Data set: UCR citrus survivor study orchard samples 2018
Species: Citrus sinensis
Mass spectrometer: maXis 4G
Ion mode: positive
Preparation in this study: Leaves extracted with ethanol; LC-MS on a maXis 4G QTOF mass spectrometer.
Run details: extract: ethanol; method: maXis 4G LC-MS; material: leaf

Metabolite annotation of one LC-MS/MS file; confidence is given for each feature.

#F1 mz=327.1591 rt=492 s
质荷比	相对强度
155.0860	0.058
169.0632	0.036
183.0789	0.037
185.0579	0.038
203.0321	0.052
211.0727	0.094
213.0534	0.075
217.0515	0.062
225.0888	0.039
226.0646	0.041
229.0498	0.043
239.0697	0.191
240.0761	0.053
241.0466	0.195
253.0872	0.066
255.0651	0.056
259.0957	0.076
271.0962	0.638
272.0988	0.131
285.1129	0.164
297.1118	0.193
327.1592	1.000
Likely formula C20H22O4 ([M+H]+, ion C20H23O4+).
Candidates for C20H22O4 [M+H]+, with the chance of each: 29% Dentatin, C=CC(C)(C)c1c2c(c(OC)c3ccc(=O)oc13)C=CC(C)(C)O2 | 17% C=CC(C)(C)c1c(OC)c2c(c3ccc(=O)oc13)OC(C)(C)C=C2 | 54% none of these
Fragment ions: 169.0632 C12H9O+ (C8H14O3 lost) | 183.0789 C13H11O+ (C7H12O3 lost) | 203.0321 C11H7O4+ (C9H16 lost) | 213.0534 C13H9O3+ (C7H14O lost) | 229.0498 C13H9O4+ (C7H14 lost) | 239.0697 C15H11O3+ (C5H12O lost) | 255.0651 C15H11O4+ (C5H12 lost) | 259.0957 C15H15O4+ (C5H8 lost) | 271.0962 C16H15O4+ (C4H8 lost) | 297.1118 C18H17O4+ (C2H6 lost) | 327.1592 C20H23O4+ (precursor)

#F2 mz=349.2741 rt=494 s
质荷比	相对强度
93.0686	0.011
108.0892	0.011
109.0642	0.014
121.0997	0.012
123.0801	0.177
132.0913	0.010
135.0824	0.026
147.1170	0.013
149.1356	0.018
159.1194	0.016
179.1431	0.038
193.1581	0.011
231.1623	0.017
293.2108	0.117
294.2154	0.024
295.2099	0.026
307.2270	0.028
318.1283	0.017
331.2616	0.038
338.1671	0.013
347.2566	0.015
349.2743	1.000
The ion is C22H37O3+.
Candidates for C22H36O3 [M+H]+, with the chance of each: 14% 12,15-Epoxy-13,14-dimethyleicosa-10,12,14-trienoic acid, CCCCCc1oc(C=CCCCCCCCCC(=O)O)c(C)c1C | 11% CCCC=Cc1oc(CCCCCCCCCCC(=O)O)c(C)c1C | 3% CCCCCC(O)C=CC1CC2CC(C2)C1CC=CCCCC(=O)O | 72% none of these
Fragment ions: 93.0686 C7H9+ | 109.0642 C7H9O+ | 123.0801 C8H11O+ | 147.1170 C11H15+ | 179.1431 C12H19O+ (C10H18O2 lost) | 193.1581 C13H21O+ (C9H16O2 lost) | 293.2108 C18H29O3+ (C4H8 lost) | 307.2270 C19H31O3+ (C3H6 lost) | 331.2616 C22H35O2+ (H2O lost) | 349.2743 C22H37O3+ (precursor)

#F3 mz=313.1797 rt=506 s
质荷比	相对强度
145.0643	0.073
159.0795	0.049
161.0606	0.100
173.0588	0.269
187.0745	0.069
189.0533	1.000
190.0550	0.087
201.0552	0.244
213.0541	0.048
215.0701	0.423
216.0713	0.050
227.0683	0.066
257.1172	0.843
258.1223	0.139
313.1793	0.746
Likely formula C20H24O3 ([M+H]+, ion C20H25O3+).
Fragment ions: 145.0643 C10H9O+ (C10H16O2 lost) | 159.0795 C11H11O+ (C9H14O2 lost) | 173.0588 C11H9O2+ (C9H16O lost) | 187.0745 C12H11O2+ (C8H14O lost) | 189.0533 C11H9O3+ (C9H16 lost) | 213.0541 C13H9O3+ (C7H16 lost) | 215.0701 C13H11O3+ (C7H14 lost) | 227.0683 C14H11O3+ (C6H14 lost) | 257.1172 C16H17O3+ (C4H8 lost) | 313.1793 C20H25O3+ (precursor)

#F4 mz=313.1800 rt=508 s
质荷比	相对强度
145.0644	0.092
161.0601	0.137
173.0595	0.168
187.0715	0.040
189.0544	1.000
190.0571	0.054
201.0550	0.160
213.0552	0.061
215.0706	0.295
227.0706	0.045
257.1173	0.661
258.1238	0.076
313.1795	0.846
Likely formula C20H24O3 ([M+H]+, ion C20H25O3+).
Fragment ions: 145.0644 C10H9O+ (C10H16O2 lost) | 173.0595 C11H9O2+ (C9H16O lost) | 189.0544 C11H9O3+ (C9H16 lost) | 257.1173 C16H17O3+ (C4H8 lost)

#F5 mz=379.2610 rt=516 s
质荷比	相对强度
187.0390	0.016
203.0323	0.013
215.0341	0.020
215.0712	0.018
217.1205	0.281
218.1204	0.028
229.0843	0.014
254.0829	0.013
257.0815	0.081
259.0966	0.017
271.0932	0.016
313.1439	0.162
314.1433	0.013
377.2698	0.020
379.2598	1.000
The ion is C24H36NaO2+. This ion alone may not settle the call.
Fragment ions: 217.1205 C14H17O2+ (C10H19Na lost) | 379.2598 C24H36NaO2+ (precursor)

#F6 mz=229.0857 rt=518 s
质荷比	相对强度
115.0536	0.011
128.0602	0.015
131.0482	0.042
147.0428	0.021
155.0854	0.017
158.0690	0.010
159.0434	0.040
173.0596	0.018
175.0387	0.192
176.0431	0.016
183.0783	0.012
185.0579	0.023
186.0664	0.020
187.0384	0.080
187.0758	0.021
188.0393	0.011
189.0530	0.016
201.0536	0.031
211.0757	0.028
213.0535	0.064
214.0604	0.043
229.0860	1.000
The ion is C14H13O3+.
Fragment ions: 115.0536 C9H7+ (C5H6O3 lost) | 131.0482 C9H7O+ (C5H6O2 lost) | 147.0428 C9H7O2+ (C5H6O lost) | 155.0854 C12H11+ (C2H2O3 lost) | 159.0434 C10H7O2+ (C4H6O lost) | 173.0596 C11H9O2+ (C3H4O lost) | 175.0387 C10H7O3+ (C4H6 lost) | 186.0664 C12H10O2+• | 187.0384 C11H7O3+ (C3H6 lost) | 189.0530 C11H9O3+ (C3H4 lost) | 201.0536 C12H9O3+ (C2H4 lost) | 213.0535 C13H9O3+ (CH4 lost) | 229.0860 C14H13O3+ (precursor)

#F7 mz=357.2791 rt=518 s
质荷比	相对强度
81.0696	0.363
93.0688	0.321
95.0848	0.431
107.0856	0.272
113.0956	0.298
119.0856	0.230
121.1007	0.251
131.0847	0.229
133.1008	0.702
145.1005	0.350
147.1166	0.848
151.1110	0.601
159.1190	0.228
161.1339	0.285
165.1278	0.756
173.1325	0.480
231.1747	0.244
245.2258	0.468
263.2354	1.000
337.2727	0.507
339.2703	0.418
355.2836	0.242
The ion is C24H37O2+.
Fragment ions: 81.0696 C6H9+ | 93.0688 C7H9+ | 95.0848 C7H11+ | 107.0856 C8H11+ | 113.0956 C7H13O+ | 119.0856 C9H11+ | 121.1007 C9H13+ | 131.0847 C10H11+ | 133.1008 C10H13+ | 145.1005 C11H13+ | 147.1166 C11H15+ | 151.1110 C10H15O+ | 173.1325 C13H17+ (C11H20O2 lost) | 245.2258 C18H29+ (C6H8O2 lost) | 263.2354 C18H31O+ (C6H6O lost)

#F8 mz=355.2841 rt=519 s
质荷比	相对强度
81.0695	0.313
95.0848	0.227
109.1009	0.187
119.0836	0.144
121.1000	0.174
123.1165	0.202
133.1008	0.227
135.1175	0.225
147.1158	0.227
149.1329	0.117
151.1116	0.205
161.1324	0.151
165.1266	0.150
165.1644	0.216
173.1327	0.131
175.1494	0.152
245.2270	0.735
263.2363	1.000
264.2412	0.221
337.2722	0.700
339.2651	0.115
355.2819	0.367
Likely formula C21H38O4 ([M+H]+, ion C21H39O4+). Likely class: Fatty Acyls.
Fragment ions: 81.0695 C6H9+ | 95.0848 C7H11+ | 109.1009 C8H13+ | 121.1000 C9H13+ | 123.1165 C9H15+ | 133.1008 C10H13+ | 147.1158 C11H15+ | 149.1329 C11H17+ | 151.1116 C10H15O+ | 161.1324 C12H17+ (C9H22O4 lost) | 165.1266 C11H17O+ (C10H22O3 lost) | 173.1327 C13H17+ (C8H22O4 lost) | 263.2363 C18H31O+ (C3H8O3 lost) | 337.2722 C21H37O3+ (H2O lost) | 355.2819 C21H39O4+ (precursor)

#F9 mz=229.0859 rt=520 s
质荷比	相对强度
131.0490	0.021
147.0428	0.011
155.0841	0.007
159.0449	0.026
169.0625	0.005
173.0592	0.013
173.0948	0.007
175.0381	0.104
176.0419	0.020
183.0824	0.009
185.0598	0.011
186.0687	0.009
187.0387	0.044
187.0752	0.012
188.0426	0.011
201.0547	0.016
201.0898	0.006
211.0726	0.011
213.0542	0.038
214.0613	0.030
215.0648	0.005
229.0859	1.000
The ion is C14H13O3+.
Fragment ions: 131.0490 C9H7O+ (C5H6O2 lost) | 147.0428 C9H7O2+ (C5H6O lost) | 155.0841 C12H11+ (C2H2O3 lost) | 173.0592 C11H9O2+ (C3H4O lost) | 173.0948 C12H13O+ (C2O2 lost) | 175.0381 C10H7O3+ (C4H6 lost) | 185.0598 C12H9O2+ (C2H4O lost) | 187.0387 C11H7O3+ (C3H6 lost) | 187.0752 C12H11O2+ (C2H2O lost) | 201.0547 C12H9O3+ (C2H4 lost) | 201.0898 C13H13O2+ (CO lost) | 213.0542 C13H9O3+ (CH4 lost) | 214.0613 C13H10O3+• | 229.0859 C14H13O3+ (precursor)

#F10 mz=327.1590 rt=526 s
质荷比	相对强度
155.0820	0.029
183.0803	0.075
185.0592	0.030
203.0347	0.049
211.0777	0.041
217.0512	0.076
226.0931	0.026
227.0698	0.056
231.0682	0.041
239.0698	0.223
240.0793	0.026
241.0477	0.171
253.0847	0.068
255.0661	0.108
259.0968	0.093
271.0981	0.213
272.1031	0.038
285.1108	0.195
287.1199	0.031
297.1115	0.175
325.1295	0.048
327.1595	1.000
Likely formula C20H22O4 ([M+H]+, ion C20H23O4+).
Candidates for C20H22O4 [M+H]+, with the chance of each: 29% Dentatin, C=CC(C)(C)c1c2c(c(OC)c3ccc(=O)oc13)C=CC(C)(C)O2 | 17% C=CC(C)(C)c1c(OC)c2c(c3ccc(=O)oc13)OC(C)(C)C=C2 | 54% none of these
Fragment ions: 183.0803 C13H11O+ (C7H12O3 lost) | 185.0592 C12H9O2+ (C8H14O2 lost) | 227.0698 C14H11O3+ (C6H12O lost) | 239.0698 C15H11O3+ (C5H12O lost) | 241.0477 C14H9O4+ (C6H14 lost) | 253.0847 C16H13O3+ (C4H10O lost) | 259.0968 C15H15O4+ (C5H8 lost) | 285.1108 C17H17O4+ (C3H6 lost) | 297.1115 C18H17O4+ (C2H6 lost) | 327.1595 C20H23O4+ (precursor)

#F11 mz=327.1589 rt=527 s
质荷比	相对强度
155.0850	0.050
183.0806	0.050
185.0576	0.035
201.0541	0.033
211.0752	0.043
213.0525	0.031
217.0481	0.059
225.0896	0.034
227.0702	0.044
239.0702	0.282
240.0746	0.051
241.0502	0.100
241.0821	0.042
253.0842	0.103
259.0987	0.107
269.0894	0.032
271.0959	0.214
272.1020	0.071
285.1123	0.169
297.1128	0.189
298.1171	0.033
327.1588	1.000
Likely formula C20H22O4 ([M+H]+, ion C20H23O4+).
Candidates for C20H22O4 [M+H]+, with the chance of each: 29% Dentatin, C=CC(C)(C)c1c2c(c(OC)c3ccc(=O)oc13)C=CC(C)(C)O2 | 17% C=CC(C)(C)c1c(OC)c2c(c3ccc(=O)oc13)OC(C)(C)C=C2 | 54% none of these
Fragment ions: 155.0850 C12H11+ (C8H12O4 lost) | 183.0806 C13H11O+ (C7H12O3 lost) | 201.0541 C12H9O3+ (C8H14O lost) | 211.0752 C14H11O2+ (C6H12O2 lost) | 217.0481 C12H9O4+ (C8H14 lost) | 225.0896 C15H13O2+ (C5H10O2 lost) | 227.0702 C14H11O3+ (C6H12O lost) | 239.0702 C15H11O3+ (C5H12O lost) | 253.0842 C16H13O3+ (C4H10O lost) | 271.0959 C16H15O4+ (C4H8 lost) | 285.1123 C17H17O4+ (C3H6 lost) | 327.1588 C20H23O4+ (precursor)

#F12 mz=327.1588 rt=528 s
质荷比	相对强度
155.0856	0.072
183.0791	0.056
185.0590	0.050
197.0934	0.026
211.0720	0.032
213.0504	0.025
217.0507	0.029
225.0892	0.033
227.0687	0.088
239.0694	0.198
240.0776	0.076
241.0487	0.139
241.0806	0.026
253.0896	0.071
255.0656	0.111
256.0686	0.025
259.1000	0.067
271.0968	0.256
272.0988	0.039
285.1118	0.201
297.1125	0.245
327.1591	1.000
The ion is C20H23O4+.
Fragment ions: 155.0856 C12H11+ (C8H12O4 lost) | 183.0791 C13H11O+ (C7H12O3 lost) | 185.0590 C12H9O2+ (C8H14O2 lost) | 225.0892 C15H13O2+ (C5H10O2 lost) | 227.0687 C14H11O3+ (C6H12O lost) | 239.0694 C15H11O3+ (C5H12O lost) | 240.0776 C15H12O3+• | 241.0487 C14H9O4+ (C6H14 lost) | 271.0968 C16H15O4+ (C4H8 lost) | 285.1118 C17H17O4+ (C3H6 lost) | 297.1125 C18H17O4+ (C2H6 lost) | 327.1591 C20H23O4+ (precursor)

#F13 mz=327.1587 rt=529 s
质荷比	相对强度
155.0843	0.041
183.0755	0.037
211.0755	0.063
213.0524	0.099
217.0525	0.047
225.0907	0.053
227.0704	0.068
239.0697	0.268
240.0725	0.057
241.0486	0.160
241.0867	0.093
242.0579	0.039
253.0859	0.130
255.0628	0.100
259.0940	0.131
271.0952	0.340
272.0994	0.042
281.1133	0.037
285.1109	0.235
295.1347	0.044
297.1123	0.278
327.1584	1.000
Likely formula C20H22O4 ([M+H]+, ion C20H23O4+).
Candidates for C20H22O4 [M+H]+, with the chance of each: 29% Dentatin, C=CC(C)(C)c1c2c(c(OC)c3ccc(=O)oc13)C=CC(C)(C)O2 | 17% C=CC(C)(C)c1c(OC)c2c(c3ccc(=O)oc13)OC(C)(C)C=C2 | 54% none of these
Fragment ions: 155.0843 C12H11+ (C8H12O4 lost) | 211.0755 C14H11O2+ (C6H12O2 lost) | 225.0907 C15H13O2+ (C5H10O2 lost) | 227.0704 C14H11O3+ (C6H12O lost) | 239.0697 C15H11O3+ (C5H12O lost) | 241.0486 C14H9O4+ (C6H14 lost) | 253.0859 C16H13O3+ (C4H10O lost) | 271.0952 C16H15O4+ (C4H8 lost) | 285.1109 C17H17O4+ (C3H6 lost) | 297.1123 C18H17O4+ (C2H6 lost) | 327.1584 C20H23O4+ (precursor)

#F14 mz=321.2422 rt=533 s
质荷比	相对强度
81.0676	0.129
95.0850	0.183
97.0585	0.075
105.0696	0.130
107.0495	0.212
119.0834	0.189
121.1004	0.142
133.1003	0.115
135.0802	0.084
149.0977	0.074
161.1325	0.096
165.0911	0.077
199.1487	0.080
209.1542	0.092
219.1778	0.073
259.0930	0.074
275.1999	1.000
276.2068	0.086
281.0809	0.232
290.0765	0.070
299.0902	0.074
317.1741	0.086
The ion is C20H33O3+.
Fragment ions: 95.0850 C7H11+ | 105.0696 C8H9+ | 107.0495 C7H7O+ | 121.1004 C9H13+ | 133.1003 C10H13+ (C10H20O3 lost) | 135.0802 C9H11O+ (C11H22O2 lost) | 161.1325 C12H17+ (C8H16O3 lost) | 165.0911 C10H13O2+ (C10H20O lost) | 275.1999 C18H27O2+ (C2H6O lost)

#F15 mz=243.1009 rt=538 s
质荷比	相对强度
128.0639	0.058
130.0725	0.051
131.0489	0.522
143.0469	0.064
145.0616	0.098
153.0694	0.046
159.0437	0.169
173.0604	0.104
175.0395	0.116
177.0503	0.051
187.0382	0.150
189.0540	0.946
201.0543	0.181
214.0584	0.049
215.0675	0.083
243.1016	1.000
The ion is C15H15O3+.
Fragment ions: 131.0489 C9H7O+ (C6H8O2 lost) | 153.0694 C12H9+ (C3H6O3 lost) | 159.0437 C10H7O2+ (C5H8O lost) | 187.0382 C11H7O3+ (C4H8 lost) | 189.0540 C11H9O3+ (C4H6 lost) | 201.0543 C12H9O3+ (C3H6 lost) | 243.1016 C15H15O3+ (precursor)

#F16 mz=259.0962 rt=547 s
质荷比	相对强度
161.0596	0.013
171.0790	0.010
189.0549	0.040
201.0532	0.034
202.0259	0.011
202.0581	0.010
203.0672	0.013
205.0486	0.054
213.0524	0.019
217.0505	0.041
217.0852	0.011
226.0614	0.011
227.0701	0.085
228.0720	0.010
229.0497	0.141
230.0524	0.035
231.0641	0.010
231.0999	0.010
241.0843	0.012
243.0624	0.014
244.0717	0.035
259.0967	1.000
The ion is C15H15O4+.
Fragment ions: 161.0596 C10H9O2+ (C5H6O2 lost) | 171.0790 C12H11O+ (C3H4O3 lost) | 189.0549 C11H9O3+ (C4H6O lost) | 201.0532 C12H9O3+ (C3H6O lost) | 205.0486 C11H9O4+ (C4H6 lost) | 217.0852 C13H13O3+ (C2H2O lost) | 227.0701 C14H11O3+ (CH4O lost) | 229.0497 C13H9O4+ (C2H6 lost) | 231.0641 C13H11O4+ (C2H4 lost) | 231.0999 C14H15O3+ (CO lost) | 241.0843 C15H13O3+ (H2O lost) | 244.0717 C14H12O4+• | 259.0967 C15H15O4+ (precursor)

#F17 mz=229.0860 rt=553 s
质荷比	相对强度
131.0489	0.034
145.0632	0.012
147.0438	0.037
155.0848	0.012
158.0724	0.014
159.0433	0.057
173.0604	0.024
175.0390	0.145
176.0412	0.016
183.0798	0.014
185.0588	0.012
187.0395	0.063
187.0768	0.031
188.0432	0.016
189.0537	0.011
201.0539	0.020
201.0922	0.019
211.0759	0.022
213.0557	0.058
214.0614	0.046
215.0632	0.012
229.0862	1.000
Likely formula C14H12O3 ([M+H]+, ion C14H13O3+).
Candidates for C14H12O3 [M+H]+, with the chance of each: 19% Seselin, CC1(C)C=Cc2c(ccc3ccc(=O)oc23)O1 | 11% Xanthyletin, CC1(C)C=Cc2cc3ccc(=O)oc3cc2O1 | 70% none of these
Fragment ions: 131.0489 C9H7O+ (C5H6O2 lost) | 147.0438 C9H7O2+ (C5H6O lost) | 155.0848 C12H11+ (C2H2O3 lost) | 159.0433 C10H7O2+ (C4H6O lost) | 175.0390 C10H7O3+ (C4H6 lost) | 183.0798 C13H11O+ (CH2O2 lost) | 185.0588 C12H9O2+ (C2H4O lost) | 189.0537 C11H9O3+ (C3H4 lost) | 201.0539 C12H9O3+ (C2H4 lost) | 214.0614 C13H10O3+• | 229.0862 C14H13O3+ (precursor)

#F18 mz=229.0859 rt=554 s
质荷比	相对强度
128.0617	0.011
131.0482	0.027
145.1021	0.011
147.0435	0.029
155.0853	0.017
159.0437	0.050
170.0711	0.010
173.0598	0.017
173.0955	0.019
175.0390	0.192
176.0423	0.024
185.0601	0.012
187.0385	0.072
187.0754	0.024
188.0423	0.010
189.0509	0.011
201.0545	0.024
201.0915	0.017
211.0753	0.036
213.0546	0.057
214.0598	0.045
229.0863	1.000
Likely formula C14H12O3 ([M+H]+, ion C14H13O3+).
Candidates for C14H12O3 [M+H]+, with the chance of each: 19% Seselin, CC1(C)C=Cc2c(ccc3ccc(=O)oc23)O1 | 11% Xanthyletin, CC1(C)C=Cc2cc3ccc(=O)oc3cc2O1 | 70% none of these
Fragment ions: 131.0482 C9H7O+ (C5H6O2 lost) | 147.0435 C9H7O2+ (C5H6O lost) | 155.0853 C12H11+ (C2H2O3 lost) | 159.0437 C10H7O2+ (C4H6O lost) | 173.0598 C11H9O2+ (C3H4O lost) | 173.0955 C12H13O+ (C2O2 lost) | 175.0390 C10H7O3+ (C4H6 lost) | 187.0385 C11H7O3+ (C3H6 lost) | 187.0754 C12H11O2+ (C2H2O lost) | 201.0545 C12H9O3+ (C2H4 lost) | 211.0753 C14H11O2+ (H2O lost) | 213.0546 C13H9O3+ (CH4 lost) | 229.0863 C14H13O3+ (precursor)

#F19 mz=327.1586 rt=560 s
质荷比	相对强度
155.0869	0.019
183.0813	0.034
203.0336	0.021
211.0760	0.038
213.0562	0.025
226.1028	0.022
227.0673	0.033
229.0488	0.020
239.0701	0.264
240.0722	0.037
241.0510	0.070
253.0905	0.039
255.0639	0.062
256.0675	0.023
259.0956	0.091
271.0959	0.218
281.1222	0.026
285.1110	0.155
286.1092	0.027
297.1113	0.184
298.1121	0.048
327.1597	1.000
Likely formula C20H22O4 ([M+H]+, ion C20H23O4+).
Candidates for C20H22O4 [M+H]+, with the chance of each: 29% Dentatin, C=CC(C)(C)c1c2c(c(OC)c3ccc(=O)oc13)C=CC(C)(C)O2 | 17% C=CC(C)(C)c1c(OC)c2c(c3ccc(=O)oc13)OC(C)(C)C=C2 | 54% none of these
Fragment ions: 203.0336 C11H7O4+ (C9H16 lost) | 229.0488 C13H9O4+ (C7H14 lost) | 239.0701 C15H11O3+ (C5H12O lost) | 255.0639 C15H11O4+ (C5H12 lost) | 259.0956 C15H15O4+ (C5H8 lost) | 271.0959 C16H15O4+ (C4H8 lost) | 285.1110 C17H17O4+ (C3H6 lost) | 297.1113 C18H17O4+ (C2H6 lost) | 327.1597 C20H23O4+ (precursor)

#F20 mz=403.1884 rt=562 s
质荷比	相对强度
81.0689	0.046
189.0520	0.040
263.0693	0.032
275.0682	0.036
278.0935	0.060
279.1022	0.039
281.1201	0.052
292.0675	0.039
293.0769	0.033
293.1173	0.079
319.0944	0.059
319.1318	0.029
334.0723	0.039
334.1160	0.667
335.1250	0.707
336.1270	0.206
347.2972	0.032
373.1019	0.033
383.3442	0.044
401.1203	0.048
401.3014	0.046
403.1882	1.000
Likely formula C24H28O4 ([M+Na]+, ion C24H28NaO4+).
Candidates for C24H28O4 [M+Na]+, with the chance of each: 25% Ponfolin, C=CC(C)(C)Oc1c2c(c(C(C)(C)C=C)c3oc(=O)ccc13)OC(C)(C)C=C2 | 4% Clausarin, C=CC(C)(C)c1cc2c(O)c3c(c(C(C)(C)C=C)c2oc1=O)OC(C)(C)C=C3 | 71% none of these
Fragment ions: 81.0689 C6H9+ | 189.0520 C9H10NaO3+ | 263.0693 C17H11O3+ (C7H17NaO lost) | 275.0682 C16H12NaO3+ (C8H16O lost) | 293.0769 C16H14NaO4+ (C8H14 lost) | 293.1173 C19H17O3+ (C5H11NaO lost) | 319.0944 C18H16NaO4+ (C6H12 lost) | 319.1318 C21H19O3+ (C3H9NaO lost) | 334.1160 C19H19NaO4+• | 335.1250 C19H20NaO4+ (C5H8 lost) | 403.1882 C24H28NaO4+ (precursor)

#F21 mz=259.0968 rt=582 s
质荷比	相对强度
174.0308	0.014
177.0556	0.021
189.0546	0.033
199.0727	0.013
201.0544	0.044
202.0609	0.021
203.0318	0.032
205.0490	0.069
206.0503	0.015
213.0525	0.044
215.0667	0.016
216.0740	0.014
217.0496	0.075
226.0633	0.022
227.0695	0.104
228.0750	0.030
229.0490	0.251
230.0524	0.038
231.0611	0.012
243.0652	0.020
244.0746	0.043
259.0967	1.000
Likely formula C15H14O4 ([M+H]+, ion C15H15O4+).
Candidates for C15H14O4 [M+H]+, with the chance of each: 24% Xanthoxyletin, COc1c2c(cc3oc(=O)ccc13)OC(C)(C)C=C2 | 7% 5-Methoxyseselin, COc1cc2c(c3oc(=O)ccc13)C=CC(C)(C)O2 | 69% none of these
Fragment ions: 189.0546 C11H9O3+ (C4H6O lost) | 201.0544 C12H9O3+ (C3H6O lost) | 205.0490 C11H9O4+ (C4H6 lost) | 217.0496 C12H9O4+ (C3H6 lost) | 227.0695 C14H11O3+ (CH4O lost) | 229.0490 C13H9O4+ (C2H6 lost) | 243.0652 C14H11O4+ (CH4 lost) | 259.0967 C15H15O4+ (precursor)

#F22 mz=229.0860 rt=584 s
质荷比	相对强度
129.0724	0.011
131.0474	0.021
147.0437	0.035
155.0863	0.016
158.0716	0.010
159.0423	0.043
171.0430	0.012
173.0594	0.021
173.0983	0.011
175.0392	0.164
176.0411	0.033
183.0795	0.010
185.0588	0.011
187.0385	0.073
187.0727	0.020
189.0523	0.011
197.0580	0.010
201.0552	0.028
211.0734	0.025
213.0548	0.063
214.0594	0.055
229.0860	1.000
Likely formula C14H12O3 ([M+H]+, ion C14H13O3+).
Candidates for C14H12O3 [M+H]+, with the chance of each: 19% Seselin, CC1(C)C=Cc2c(ccc3ccc(=O)oc23)O1 | 11% Xanthyletin, CC1(C)C=Cc2cc3ccc(=O)oc3cc2O1 | 70% none of these
Fragment ions: 147.0437 C9H7O2+ (C5H6O lost) | 171.0430 C11H7O2+ (C3H6O lost) | 173.0594 C11H9O2+ (C3H4O lost) | 175.0392 C10H7O3+ (C4H6 lost) | 183.0795 C13H11O+ (CH2O2 lost) | 185.0588 C12H9O2+ (C2H4O lost) | 187.0385 C11H7O3+ (C3H6 lost) | 197.0580 C13H9O2+ (CH4O lost) | 213.0548 C13H9O3+ (CH4 lost) | 229.0860 C14H13O3+ (precursor)

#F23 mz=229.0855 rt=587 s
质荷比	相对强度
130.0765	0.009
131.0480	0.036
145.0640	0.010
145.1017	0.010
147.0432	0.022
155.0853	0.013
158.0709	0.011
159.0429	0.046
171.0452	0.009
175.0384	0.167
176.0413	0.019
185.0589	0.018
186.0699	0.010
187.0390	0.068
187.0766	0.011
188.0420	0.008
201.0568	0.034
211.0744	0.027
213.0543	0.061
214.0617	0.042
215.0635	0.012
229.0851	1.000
Likely formula C14H12O3 ([M+H]+, ion C14H13O3+).
Candidates for C14H12O3 [M+H]+, with the chance of each: 19% Seselin, CC1(C)C=Cc2c(ccc3ccc(=O)oc23)O1 | 11% Xanthyletin, CC1(C)C=Cc2cc3ccc(=O)oc3cc2O1 | 70% none of these
Fragment ions: 131.0480 C9H7O+ (C5H6O2 lost) | 145.0640 C10H9O+ (C4H4O2 lost) | 147.0432 C9H7O2+ (C5H6O lost) | 155.0853 C12H11+ (C2H2O3 lost) | 159.0429 C10H7O2+ (C4H6O lost) | 175.0384 C10H7O3+ (C4H6 lost) | 185.0589 C12H9O2+ (C2H4O lost) | 187.0390 C11H7O3+ (C3H6 lost) | 211.0744 C14H11O2+ (H2O lost) | 213.0543 C13H9O3+ (CH4 lost) | 214.0617 C13H10O3+• | 229.0851 C14H13O3+ (precursor)

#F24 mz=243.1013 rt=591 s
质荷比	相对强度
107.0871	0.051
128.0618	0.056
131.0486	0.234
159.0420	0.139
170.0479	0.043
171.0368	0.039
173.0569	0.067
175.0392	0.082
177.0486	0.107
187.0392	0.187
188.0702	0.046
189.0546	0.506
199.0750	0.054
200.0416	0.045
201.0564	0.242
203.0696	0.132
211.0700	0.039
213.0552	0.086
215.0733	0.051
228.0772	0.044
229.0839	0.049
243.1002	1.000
The ion is C15H15O3+.
Fragment ions: 128.0618 C10H8+• | 131.0486 C9H7O+ (C6H8O2 lost) | 175.0392 C10H7O3+ (C5H8 lost) | 187.0392 C11H7O3+ (C4H8 lost) | 189.0546 C11H9O3+ (C4H6 lost) | 199.0750 C13H11O2+ (C2H4O lost) | 203.0696 C12H11O3+ (C3H4 lost) | 229.0839 C14H13O3+ (CH2 lost) | 243.1002 C15H15O3+ (precursor)

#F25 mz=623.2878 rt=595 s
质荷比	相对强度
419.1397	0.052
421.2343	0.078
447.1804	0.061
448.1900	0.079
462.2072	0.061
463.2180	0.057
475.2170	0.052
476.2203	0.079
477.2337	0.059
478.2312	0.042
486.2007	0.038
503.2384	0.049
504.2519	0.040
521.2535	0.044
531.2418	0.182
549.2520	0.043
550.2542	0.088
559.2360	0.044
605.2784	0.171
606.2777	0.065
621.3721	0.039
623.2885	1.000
Ion C34H36FN8O3+; neutral C34H35FN8O3, RDBE 21; structure open.
Fragment ions: 462.2072 C29H25FN5+ (C5H11N3O3 lost) | 478.2312 C28H28N7O+ (C6H8FNO2 lost) | 503.2384 C30H29N7O+• | 531.2418 C31H28FN8+ (C3H8O3 lost) | 549.2520 C31H30FN8O+ (C3H6O2 lost) | 550.2542 C31H32N7O3+ (C3H4FN lost) | 559.2360 C32H28FN8O+ (C2H8O2 lost) | 605.2784 C34H34FN8O2+ (H2O lost) | 623.2885 C34H36FN8O3+ (precursor)
